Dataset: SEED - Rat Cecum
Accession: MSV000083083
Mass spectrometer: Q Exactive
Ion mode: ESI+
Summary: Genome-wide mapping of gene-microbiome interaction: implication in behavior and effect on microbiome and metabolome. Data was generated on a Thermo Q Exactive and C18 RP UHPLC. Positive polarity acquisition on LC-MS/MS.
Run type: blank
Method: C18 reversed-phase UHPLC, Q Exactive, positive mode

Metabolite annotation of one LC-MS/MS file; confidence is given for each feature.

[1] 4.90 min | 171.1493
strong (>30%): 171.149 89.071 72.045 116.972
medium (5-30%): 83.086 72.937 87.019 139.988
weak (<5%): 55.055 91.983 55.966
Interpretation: Ion C9H19N2O+, likely [M+H]+ of C9H18N2O; structure open.
Chance of each structure for C9H18N2O [M+H]+: 3-Cyclohexyl-1,1-dimethylurea, CN(C)C(=O)NC1CCCCC1 (46%) | none of these (54%)
Peak assignments: 55.055 C4H7+ | 72.045 C3H6NO+ loss of C6H13N | 83.086 C6H11+ loss of C3H8N2O | 89.071 C3H9N2O+ loss of C6H10 | 171.149 C9H19N2O+ precursor

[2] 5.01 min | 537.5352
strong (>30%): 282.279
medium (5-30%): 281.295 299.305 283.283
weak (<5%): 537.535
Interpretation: Ion C34H69N2O2+, likely [M+H]+ of C34H68N2O2; structure open. Likely class: Fatty Acyls.
Chance of each structure for C34H68N2O2 [M+H]+: N-[2-(hexadecanoylamino)ethyl]hexadecanamide, CCCCCCCCCCCCCCCC(=O)NCCNC(=O)CCCCCCCCCCCCCCC (58%) | none of these (42%)
Peak assignments: 281.295 C18H37N2+ | 282.279 C18H36NO+ | 299.305 C18H39N2O+ | 537.535 C34H69N2O2+ precursor

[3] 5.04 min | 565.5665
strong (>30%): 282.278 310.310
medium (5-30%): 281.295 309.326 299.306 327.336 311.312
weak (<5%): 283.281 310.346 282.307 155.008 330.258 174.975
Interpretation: Ion C36H73N2O2+, likely [M+H]+ of C36H72N2O2; structure open. Likely class: Fatty Acyls.
Chance of each structure for C36H72N2O2 [M+H]+: N-[2-(hexadecanoylamino)ethyl]octadecanamide, CCCCCCCCCCCCCCCCCC(=O)NCCNC(=O)CCCCCCCCCCCCCCC (56%) | none of these (44%)
Peak assignments: 281.295 C18H37N2+ | 282.278 C18H36NO+ | 299.306 C18H39N2O+ | 309.326 C20H41N2+ | 310.310 C20H40NO+ | 327.336 C20H43N2O+

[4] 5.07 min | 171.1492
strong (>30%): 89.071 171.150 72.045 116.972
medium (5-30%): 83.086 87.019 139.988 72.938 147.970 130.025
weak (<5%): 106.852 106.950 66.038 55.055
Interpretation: Ion C9H19N2O+, likely [M+H]+ of C9H18N2O; structure open.
Chance of each structure for C9H18N2O [M+H]+: 3-Cyclohexyl-1,1-dimethylurea, CN(C)C(=O)NC1CCCCC1 (45%) | none of these (55%)
Peak assignments: 55.055 C4H7+ | 72.045 C3H6NO+ loss of C6H13N | 83.086 C6H11+ loss of C3H8N2O | 89.071 C3H9N2O+ loss of C6H10 | 171.150 C9H19N2O+ precursor

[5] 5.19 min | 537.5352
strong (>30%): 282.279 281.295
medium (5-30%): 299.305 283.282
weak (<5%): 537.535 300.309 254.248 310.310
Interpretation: Ion C34H69N2O2+, likely [M+H]+ of C34H68N2O2; structure open. Likely class: Fatty Acyls.
Chance of each structure for C34H68N2O2 [M+H]+: N-[2-(hexadecanoylamino)ethyl]hexadecanamide, CCCCCCCCCCCCCCCC(=O)NCCNC(=O)CCCCCCCCCCCCCCC (58%) | none of these (42%)
Peak assignments: 281.295 C18H37N2+ | 282.279 C18H36NO+ | 299.305 C18H39N2O+ | 537.535 C34H69N2O2+ precursor

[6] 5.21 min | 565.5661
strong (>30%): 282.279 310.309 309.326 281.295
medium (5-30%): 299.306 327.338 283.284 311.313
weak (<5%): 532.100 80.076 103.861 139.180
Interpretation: Ion C36H73N2O2+, likely [M+H]+ of C36H72N2O2; structure open. Likely class: Fatty Acyls.
Chance of each structure for C36H72N2O2 [M+H]+: N-[2-(hexadecanoylamino)ethyl]octadecanamide, CCCCCCCCCCCCCCCCCC(=O)NCCNC(=O)CCCCCCCCCCCCCCC (56%) | none of these (44%)
Peak assignments: 281.295 C18H37N2+ | 282.279 C18H36NO+ | 299.306 C18H39N2O+ | 309.326 C20H41N2+ | 327.338 C20H43N2O+

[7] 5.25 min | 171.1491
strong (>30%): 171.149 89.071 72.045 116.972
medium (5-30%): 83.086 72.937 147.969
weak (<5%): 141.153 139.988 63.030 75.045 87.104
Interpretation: Ion C9H19N2O+, likely [M+H]+ of C9H18N2O; structure open.
Chance of each structure for C9H18N2O [M+H]+: 3-Cyclohexyl-1,1-dimethylurea, CN(C)C(=O)NC1CCCCC1 (46%) | none of these (54%)
Peak assignments: 72.045 C3H6NO+ loss of C6H13N | 83.086 C6H11+ loss of C3H8N2O | 89.071 C3H9N2O+ loss of C6H10 | 171.149 C9H19N2O+ precursor

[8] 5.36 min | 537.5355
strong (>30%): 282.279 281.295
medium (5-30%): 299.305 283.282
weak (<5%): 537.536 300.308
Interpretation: Ion C34H69N2O2+, likely [M+H]+ of C34H68N2O2; structure open. Likely class: Fatty Acyls.
Chance of each structure for C34H68N2O2 [M+H]+: N-[2-(hexadecanoylamino)ethyl]hexadecanamide, CCCCCCCCCCCCCCCC(=O)NCCNC(=O)CCCCCCCCCCCCCCC (58%) | none of these (42%)
Peak assignments: 281.295 C18H37N2+ | 282.279 C18H36NO+ | 299.305 C18H39N2O+ | 537.536 C34H69N2O2+ precursor

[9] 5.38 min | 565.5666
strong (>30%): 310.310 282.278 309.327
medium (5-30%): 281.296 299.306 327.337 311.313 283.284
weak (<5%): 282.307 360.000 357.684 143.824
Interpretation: Ion C36H73N2O2+, likely [M+H]+ of C36H72N2O2; structure open. Likely class: Fatty Acyls.
Chance of each structure for C36H72N2O2 [M+H]+: N-[2-(hexadecanoylamino)ethyl]octadecanamide, CCCCCCCCCCCCCCCCCC(=O)NCCNC(=O)CCCCCCCCCCCCCCC (56%) | none of these (44%)
Peak assignments: 281.296 C18H37N2+ | 282.278 C18H36NO+ | 299.306 C18H39N2O+ | 309.327 C20H41N2+ | 310.310 C20H40NO+ | 327.337 C20H43N2O+

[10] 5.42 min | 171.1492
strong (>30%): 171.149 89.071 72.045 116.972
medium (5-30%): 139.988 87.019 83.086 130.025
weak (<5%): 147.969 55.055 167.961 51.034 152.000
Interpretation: Ion C9H19N2O+, likely [M+H]+ of C9H18N2O; structure open.
Chance of each structure for C9H18N2O [M+H]+: 3-Cyclohexyl-1,1-dimethylurea, CN(C)C(=O)NC1CCCCC1 (45%) | none of these (55%)
Peak assignments: 55.055 C4H7+ | 72.045 C3H6NO+ loss of C6H13N | 83.086 C6H11+ loss of C3H8N2O | 89.071 C3H9N2O+ loss of C6H10 | 171.149 C9H19N2O+ precursor

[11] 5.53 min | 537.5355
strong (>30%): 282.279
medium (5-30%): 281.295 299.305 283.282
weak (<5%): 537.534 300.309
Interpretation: Ion C34H69N2O2+, likely [M+H]+ of C34H68N2O2; structure open. Likely class: Fatty Acyls.
Chance of each structure for C34H68N2O2 [M+H]+: N-[2-(hexadecanoylamino)ethyl]hexadecanamide, CCCCCCCCCCCCCCCC(=O)NCCNC(=O)CCCCCCCCCCCCCCC (58%) | none of these (42%)
Peak assignments: 281.295 C18H37N2+ | 282.279 C18H36NO+ | 299.305 C18H39N2O+ | 537.534 C34H69N2O2+ precursor

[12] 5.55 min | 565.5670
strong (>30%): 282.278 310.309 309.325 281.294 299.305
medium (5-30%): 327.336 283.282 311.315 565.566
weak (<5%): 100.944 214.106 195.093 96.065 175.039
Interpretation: Ion C36H73N2O2+, likely [M+H]+ of C36H72N2O2; structure open. Likely class: Fatty Acyls.
Chance of each structure for C36H72N2O2 [M+H]+: N-[2-(hexadecanoylamino)ethyl]octadecanamide, CCCCCCCCCCCCCCCCCC(=O)NCCNC(=O)CCCCCCCCCCCCCCC (56%) | none of these (44%)
Peak assignments: 281.294 C18H37N2+ | 282.278 C18H36NO+ | 299.305 C18H39N2O+ | 309.325 C20H41N2+ | 310.309 C20H40NO+ | 327.336 C20H43N2O+ | 565.566 C36H73N2O2+ precursor

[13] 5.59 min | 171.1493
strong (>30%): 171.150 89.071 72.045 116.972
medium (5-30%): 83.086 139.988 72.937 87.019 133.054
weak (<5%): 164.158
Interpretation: Ion C9H19N2O+, likely [M+H]+ of C9H18N2O; structure open.
Chance of each structure for C9H18N2O [M+H]+: 3-Cyclohexyl-1,1-dimethylurea, CN(C)C(=O)NC1CCCCC1 (45%) | none of these (55%)
Peak assignments: 72.045 C3H6NO+ loss of C6H13N | 83.086 C6H11+ loss of C3H8N2O | 89.071 C3H9N2O+ loss of C6H10 | 171.150 C9H19N2O+ precursor

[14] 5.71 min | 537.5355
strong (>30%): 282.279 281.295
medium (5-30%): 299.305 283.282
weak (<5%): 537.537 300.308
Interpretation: Ion C34H69N2O2+, likely [M+H]+ of C34H68N2O2; structure open. Likely class: Fatty Acyls.
Chance of each structure for C34H68N2O2 [M+H]+: N-[2-(hexadecanoylamino)ethyl]hexadecanamide, CCCCCCCCCCCCCCCC(=O)NCCNC(=O)CCCCCCCCCCCCCCC (58%) | none of these (42%)
Peak assignments: 281.295 C18H37N2+ | 282.279 C18H36NO+ | 299.305 C18H39N2O+ | 537.537 C34H69N2O2+ precursor

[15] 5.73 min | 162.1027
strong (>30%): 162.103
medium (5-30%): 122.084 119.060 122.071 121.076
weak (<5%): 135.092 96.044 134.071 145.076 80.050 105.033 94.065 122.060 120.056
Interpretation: The ion is C9H12N3+.
Peak assignments: 80.050 C5H6N+ loss of C4H6N2 | 94.065 C6H8N+ loss of C3H4N2 | 119.060 C7H7N2+ loss of C2H5N | 120.056 C6H6N3+ loss of C3H6 | 121.076 C7H9N2+ loss of C2H3N | 122.071 C6H8N3+ loss of C3H4 | 122.084 C7H10N2+• | 134.071 C7H8N3+ loss of C2H4 | 135.092 C8H11N2+ loss of HCN | 145.076 C9H9N2+ loss of NH3 | 162.103 C9H12N3+ precursor

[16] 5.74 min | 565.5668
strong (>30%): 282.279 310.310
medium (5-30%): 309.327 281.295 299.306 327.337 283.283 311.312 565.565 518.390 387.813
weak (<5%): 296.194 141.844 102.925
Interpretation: Ion C36H73N2O2+, likely [M+H]+ of C36H72N2O2; structure open. Likely class: Fatty Acyls.
Chance of each structure for C36H72N2O2 [M+H]+: N-[2-(hexadecanoylamino)ethyl]octadecanamide, CCCCCCCCCCCCCCCCCC(=O)NCCNC(=O)CCCCCCCCCCCCCCC (56%) | none of these (44%)
Peak assignments: 281.295 C18H37N2+ | 282.279 C18H36NO+ | 299.306 C18H39N2O+ | 309.327 C20H41N2+ | 310.310 C20H40NO+ | 327.337 C20H43N2O+ | 565.565 C36H73N2O2+ precursor

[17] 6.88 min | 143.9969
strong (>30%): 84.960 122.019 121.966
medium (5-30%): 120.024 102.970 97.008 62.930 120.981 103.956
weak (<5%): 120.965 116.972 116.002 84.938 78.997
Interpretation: Not annotated.

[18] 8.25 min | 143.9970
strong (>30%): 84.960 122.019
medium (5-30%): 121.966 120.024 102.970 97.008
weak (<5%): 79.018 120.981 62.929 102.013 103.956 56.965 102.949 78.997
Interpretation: No annotation.

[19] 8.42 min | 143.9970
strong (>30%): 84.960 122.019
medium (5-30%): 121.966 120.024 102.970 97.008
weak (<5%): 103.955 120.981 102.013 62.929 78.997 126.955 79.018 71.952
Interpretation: No annotation.

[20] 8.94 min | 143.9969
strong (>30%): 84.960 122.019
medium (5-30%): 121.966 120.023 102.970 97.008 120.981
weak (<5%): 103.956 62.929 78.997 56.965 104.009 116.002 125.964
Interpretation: Not annotated.

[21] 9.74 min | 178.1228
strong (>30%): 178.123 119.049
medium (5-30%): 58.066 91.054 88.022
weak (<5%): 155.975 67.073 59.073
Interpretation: The ion is C11H16NO+. Likely class: Benzene and substituted derivatives.
Chance of each structure for C11H16NO [M]+: (3-formylphenyl)methyl-trimethylazanium, C[N+](C)(C)Cc1cccc(C=O)c1 (18%) | (2-formylphenyl)methyl-trimethylazanium, C[N+](C)(C)Cc1ccccc1C=O (18%) | trimethyl(phenacyl)azanium, C[N+](C)(C)CC(=O)c1ccccc1 (16%) | (4-formylphenyl)methyl-trimethylazanium, C[N+](C)(C)Cc1ccc(C=O)cc1 (4%) | none of these (44%)
Peak assignments: 58.066 C3H8N+ | 91.054 C7H7+ loss of C4H9NO | 119.049 C8H7O+ loss of C3H9N | 178.123 C11H16NO+ precursor

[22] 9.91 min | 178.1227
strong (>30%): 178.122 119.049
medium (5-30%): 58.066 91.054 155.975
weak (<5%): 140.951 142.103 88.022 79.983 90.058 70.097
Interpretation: The ion is C11H16NO+.
Chance of each structure for C11H16NO [M]+: (3-formylphenyl)methyl-trimethylazanium, C[N+](C)(C)Cc1cccc(C=O)c1 (17%) | (2-formylphenyl)methyl-trimethylazanium, C[N+](C)(C)Cc1ccccc1C=O (17%) | trimethyl(phenacyl)azanium, C[N+](C)(C)CC(=O)c1ccccc1 (16%) | (4-formylphenyl)methyl-trimethylazanium, C[N+](C)(C)Cc1ccc(C=O)cc1 (4%) | none of these (46%)
Peak assignments: 58.066 C3H8N+ | 91.054 C7H7+ loss of C4H9NO | 119.049 C8H7O+ loss of C3H9N | 178.122 C11H16NO+ precursor

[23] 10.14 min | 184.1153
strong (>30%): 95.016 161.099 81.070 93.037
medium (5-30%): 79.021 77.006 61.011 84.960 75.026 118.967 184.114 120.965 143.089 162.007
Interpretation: Not annotated.

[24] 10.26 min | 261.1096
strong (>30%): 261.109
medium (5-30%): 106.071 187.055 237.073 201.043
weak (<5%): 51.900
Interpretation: No annotation.

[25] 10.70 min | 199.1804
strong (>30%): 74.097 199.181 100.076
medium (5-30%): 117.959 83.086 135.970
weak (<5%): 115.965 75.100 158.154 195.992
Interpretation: Ion C11H23N2O+, likely [M+H]+ of C11H22N2O; structure open. Likely class: Organic carbonic acids and derivatives.
Chance of each structure for C11H22N2O [M+H]+: 3-cyclohexyl-1,1-diethylurea, CCN(CC)C(=O)NC1CCCCC1 (23%) | none of these (77%)
Peak assignments: 74.097 C4H12N+ | 83.086 C6H11+ | 100.076 C5H10NO+ loss of C6H13N | 158.154 C9H20NO+ loss of C2H3N | 199.181 C11H23N2O+ precursor

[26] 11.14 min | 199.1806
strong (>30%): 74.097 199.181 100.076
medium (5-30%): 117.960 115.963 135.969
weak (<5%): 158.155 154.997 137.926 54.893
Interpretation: Ion C11H23N2O+, likely [M+H]+ of C11H22N2O; structure open. Likely class: Organic carbonic acids and derivatives.
Chance of each structure for C11H22N2O [M+H]+: 3-cyclohexyl-1,1-diethylurea, CCN(CC)C(=O)NC1CCCCC1 (23%) | none of these (77%)
Peak assignments: 74.097 C4H12N+ | 100.076 C5H10NO+ loss of C6H13N | 158.155 C9H20NO+ loss of C2H3N | 199.181 C11H23N2O+ precursor

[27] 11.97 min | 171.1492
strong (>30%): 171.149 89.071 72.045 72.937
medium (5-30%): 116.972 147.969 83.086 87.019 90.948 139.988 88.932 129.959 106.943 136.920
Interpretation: Ion C9H19N2O+, likely [M+H]+ of C9H18N2O; structure open.
Chance of each structure for C9H18N2O [M+H]+: 3-Cyclohexyl-1,1-dimethylurea, CN(C)C(=O)NC1CCCCC1 (29%) | none of these (71%)
Peak assignments: 72.045 C3H6NO+ loss of C6H13N | 83.086 C6H11+ loss of C3H8N2O | 89.071 C3H9N2O+ loss of C6H10 | 171.149 C9H19N2O+ precursor
